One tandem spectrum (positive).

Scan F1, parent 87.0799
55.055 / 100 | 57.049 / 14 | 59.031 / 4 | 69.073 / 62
Likely formula C5H10O ([M+H]+, ion C5H11O+). Class: Organooxygen compounds. Estimated probability 0.91. RT 14.2 min.
Possible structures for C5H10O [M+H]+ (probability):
Pentanal, CCCCC=O 0.13
Cyclopentanol, OC1CCCC1 0.05
2-Pentanone, CCCC(C)=O 0.03
Isovaleraldehyde, CC(C)CC=O 0.03
other 0.76
Fragment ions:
55.055 C4H7+

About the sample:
MS platform: LTQ Orbitrap Velos (Thermo Scientific)
Run type: pooled QC
Study: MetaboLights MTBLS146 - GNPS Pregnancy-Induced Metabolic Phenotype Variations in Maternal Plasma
